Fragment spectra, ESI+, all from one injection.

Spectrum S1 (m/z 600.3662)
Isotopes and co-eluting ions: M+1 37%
60.0818|76 "C3H10N+"
86.0973|352 "C5H12N+"
125.0003|249 "C2H6O4P+"
184.0737|999 "C5H15NO4P+"
Assignment: Best ion formula, uncertain: C31H55NO8P+. RT = 106 s Energy setting: 40.

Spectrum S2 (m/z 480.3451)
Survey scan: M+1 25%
57.0345|30 "C3H5O+"
60.0817|160 "C3H10N+"
69.0708|27 "C5H9+"
71.0738|86
86.0973|679 "C5H12N+"
98.9849|66 "H4O4P+"
104.1077|669 "C5H14NO+"
125.0003|543 "C2H6O4P+"
181.0266|121 "C5H10O5P+"
184.0738|340 "C5H15NO4P+"
240.0998|69
301.7952|32
339.2902|92
480.3459|999 "C24H51NO6P+ (precursor)"
Assignment: Ion C24H51NO6P+, likely [M+H]+ of C24H50NO6P; structure open. (p = 0.94). RT = 105 s Energy setting: 40.

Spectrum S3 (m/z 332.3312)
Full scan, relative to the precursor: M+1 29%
58.0661|358 "C3H8N+"
91.0551|985 "C7H7+"
240.2691|228
332.3317|999 "C23H42N+ (precursor)"
Assignment: [M]+ of C23H42N: Benzyl-dimethyl-tetradecylammonium, CCCCCCCCCCCCCC[N+](C)(C)Cc1ccccc1, or an isomer much like it. Likely class: Benzene and substituted derivatives. (p = 0.96). RT = 94 s Energy setting: 40.
Structure candidates for C23H42N [M]+, most likely first: Benzyl-dimethyl-tetradecylammonium, CCCCCCCCCCCCCC[N+](C)(C)Cc1ccccc1 (96%) | none of these (4%)

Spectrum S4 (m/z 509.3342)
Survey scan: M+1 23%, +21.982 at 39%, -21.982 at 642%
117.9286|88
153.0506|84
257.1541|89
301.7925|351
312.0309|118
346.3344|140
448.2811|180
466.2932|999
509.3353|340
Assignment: No confident match or formula. RT = 100 s Energy setting: 40.

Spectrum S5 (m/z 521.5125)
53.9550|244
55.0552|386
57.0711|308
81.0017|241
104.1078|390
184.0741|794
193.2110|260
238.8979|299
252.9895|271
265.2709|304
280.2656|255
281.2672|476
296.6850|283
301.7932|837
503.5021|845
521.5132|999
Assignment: Unknown. RT = 105 s Energy setting: 40.

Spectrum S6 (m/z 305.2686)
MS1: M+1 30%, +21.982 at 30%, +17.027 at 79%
57.0709|999 "C4H9+"
59.0501|254 "C3H7O+"
71.0864|765 "C5H11+"
85.1020|719 "C6H13+"
89.0607|875
107.0710|567 "C4H11O3+"
113.0604|368 "C6H9O2+"
114.0638|136
151.0972|199 "C6H15O4+"
165.1132|187 "C7H17O4+"
Assignment: Ion C17H37O4+, likely [M+H]+ of C17H36O4; structure open. Likely class: Organooxygen compounds. (p = 0.97). RT = 95 s Energy setting: 40.
Structure candidates for C17H36O4 [M+H]+, most likely first: 2-[2-(2-undecoxyethoxy)ethoxy]ethanol, CCCCCCCCCCCOCCOCCOCCO (17%) | 2-[2-[2-(8-methyldecoxy)ethoxy]ethoxy]ethanol, CCC(C)CCCCCCCOCCOCCOCCO (13%) | none of these (70%)

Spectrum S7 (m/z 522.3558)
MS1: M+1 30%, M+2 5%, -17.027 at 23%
60.0817|59 "C3H10N+"
86.0972|276 "C5H12N+"
125.0003|195 "C2H6O4P+"
184.0737|999 "C5H15NO4P+"
Assignment: [M+H]+ of LPC 18:1, C26H52NO7P (rule-based lipid annotation). RT = 92 s Energy setting: 40.

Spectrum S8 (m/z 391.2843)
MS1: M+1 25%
55.0190|122 "C3H3O+"
55.0553|155 "C4H7+"
57.0345|537 "C3H5O+"
57.0710|110 "C4H9+"
67.0551|389 "C5H7+"
69.0710|130 "C5H9+"
71.0864|100 "C5H11+"
79.0551|446 "C6H7+"
81.0707|371 "C6H9+"
91.0552|288 "C7H7+"
93.0707|565 "C7H9+"
95.0503|63 "C6H7O+"
95.0863|276 "C7H11+"
97.0655|59 "C6H9O+"
97.1022|73 "C7H13+"
103.0397|999 "C4H7O3+"
105.0709|102 "C8H9+"
106.9879|46
107.0863|138 "C8H11+"
109.1022|74 "C8H13+"
117.0708|95 "C9H9+"
119.0863|67 "C9H11+"
121.1020|114 "C9H13+"
131.0862|88 "C10H11+"
135.1169|86 "C10H15+"
135.9913|51
145.1009|59
149.0238|448 "C8H5O3+"
157.0501|189 "C7H9O4+"
159.1175|56 "C12H15+"
205.1959|59 "C15H25+"
225.1146|50 "C12H17O4+"
271.2433|80 "C20H31+"
301.7976|81
343.8253|45
391.2858|171 "C24H39O4+ (precursor)"
Assignment: Ion formula C24H39O4+; adduct and structure open. (p = 0.92). RT = 104 s Energy setting: 40.

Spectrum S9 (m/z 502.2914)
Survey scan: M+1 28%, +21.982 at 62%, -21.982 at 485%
55.0554|256 "C4H7+"
57.0346|181 "C3H5O+"
57.0712|137 "C4H9+"
67.0554|283 "C5H7+"
69.0712|290 "C5H9+"
71.0867|121 "C5H11+"
81.0711|260 "C6H9+"
83.0867|282 "C6H11+"
88.1130|96 "C5H14N+"
93.0707|111 "C7H9+"
95.0866|171 "C7H11+"
105.0805|93
107.0865|138 "C8H11+"
120.9669|871
121.1022|152 "C9H13+"
122.0720|117
164.0087|906
197.9472|99
264.2704|168 "C18H34N+"
301.8067|258
339.2904|604
361.2740|345
411.8784|89
459.2497|999
502.2897|688
Assignment: Lipid: LPE 20:4 (C25H44NO7P, [M+H]+). RT = 95 s Energy setting: 40.

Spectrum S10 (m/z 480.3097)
60.0817|208 "C3H10N+"
62.0610|44 "C2H8NO+"
69.0707|42 "C5H9+"
71.0739|136
86.0973|980 "C5H12N+"
98.9848|108 "H4O4P+"
104.1077|999 "C5H14NO+"
125.0003|688 "C2H6O4P+"
181.0264|183 "C5H10O5P+"
184.0738|503 "C5H15NO4P+"
240.1001|110
339.2900|156
Assignment: Ion formula C23H47NO7P+; adduct and structure open. Likely class: Glycerophospholipids. (p = 1.00). RT = 102 s Energy setting: 40.

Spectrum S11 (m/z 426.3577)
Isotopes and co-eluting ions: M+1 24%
60.0817|126 "C3H10N+"
85.0292|999 "C4H5O2+"
426.3586|560 "C25H48NO4+ (precursor)"
Assignment: Ion formula C25H48NO4+; adduct and structure open. Likely class: Fatty Acyls. (p = 1.00). RT = 106 s Energy setting: 40.

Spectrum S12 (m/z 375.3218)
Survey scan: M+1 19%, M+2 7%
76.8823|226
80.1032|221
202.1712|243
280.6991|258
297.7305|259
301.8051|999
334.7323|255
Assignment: No confident match or formula. RT = 104 s Energy setting: 40.

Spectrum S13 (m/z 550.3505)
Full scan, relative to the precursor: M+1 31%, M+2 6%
60.0817|54 "C3H10N+"
86.0973|271 "C5H12N+"
125.0002|185 "C2H6O4P+"
184.0737|999 "C5H15NO4P+"
Assignment: Ion formula C27H53NO8P+; adduct and structure open. (p = 1.00). RT = 106 s Energy setting: 40.

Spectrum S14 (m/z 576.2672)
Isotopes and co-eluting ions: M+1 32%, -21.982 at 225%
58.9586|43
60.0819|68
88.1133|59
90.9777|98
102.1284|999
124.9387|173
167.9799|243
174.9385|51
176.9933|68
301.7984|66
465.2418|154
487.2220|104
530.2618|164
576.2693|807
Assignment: Not annotated. RT = 104 s Energy setting: 40.

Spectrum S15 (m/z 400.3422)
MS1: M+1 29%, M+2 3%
60.0817|90 "C3H10N+"
85.0292|999 "C4H5O2+"
341.2705|51 "C20H37O4+"
400.3427|566 "C23H46NO4+ (precursor)"
Assignment: Ion formula C23H46NO4+; adduct and structure open. Likely class: Fatty Acyls. (p = 1.00). RT = 97 s Energy setting: 40.

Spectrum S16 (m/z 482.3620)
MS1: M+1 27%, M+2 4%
60.0817|125 "C3H10N+"
71.0738|40
86.0972|288 "C5H12N+"
104.1077|999 "C5H14NO+"
125.0003|169 "C2H6O4P+"
184.0737|182 "C5H15NO4P+"
482.3612|384 "C24H53NO6P+ (precursor)"
Assignment: [M+H]+ of LPC O-16:0, C24H52NO6P; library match, given at the level the spectrum supports. Class: ether lysophosphatidylcholine. RT = 105 s Energy setting: 40.

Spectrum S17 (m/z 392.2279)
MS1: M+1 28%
57.0346|95 "C3H5O+"
67.0552|75 "C5H7+"
69.0345|82 "C4H5O+"
79.0551|55 "C6H7+"
93.0707|78 "C7H9+"
103.0397|164 "C4H7O3+"
113.0604|999 "C6H9O2+"
301.8052|62
Assignment: Ion C18H34NO8+, likely [M+NH4]+ of C18H30O8; structure open. (p = 0.94). RT = 104 s Energy setting: 40.
Structure candidates for C18H30O8 [M+NH4]+, most likely first: C=C(C)C(=O)OCCOCCOCCOCCOCCOC(=O)C(=C)C (49%) | none of these (51%)

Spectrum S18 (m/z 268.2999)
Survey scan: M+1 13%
55.0553|49 "C4H7+"
57.0707|50 "C4H9+"
58.0660|53 "C3H8N+"
69.0707|47 "C5H9+"
81.8759|18
83.0865|31 "C6H11+"
97.1023|29 "C7H13+"
268.3003|999 "C18H38N+ (precursor)"
Assignment: Ion formula C18H38N+; adduct and structure open. Likely class: Organonitrogen compounds. (p = 1.00). RT = 106 s Energy setting: 40.
Structure candidates for C18H37N [M+H]+, most likely first: N,N-dimethylhexadec-4-en-1-amine, CCCCCCCCCCCC=CCCCN(C)C (13%) | none of these (87%)

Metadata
Species: Homo sapiens
Instrument: Thermo Q Exactive HF hybrid Orbitrap
This injection: treatment: mock infection (DMEM only); time: 4 days; material: A549 cells; strain: A549
Title: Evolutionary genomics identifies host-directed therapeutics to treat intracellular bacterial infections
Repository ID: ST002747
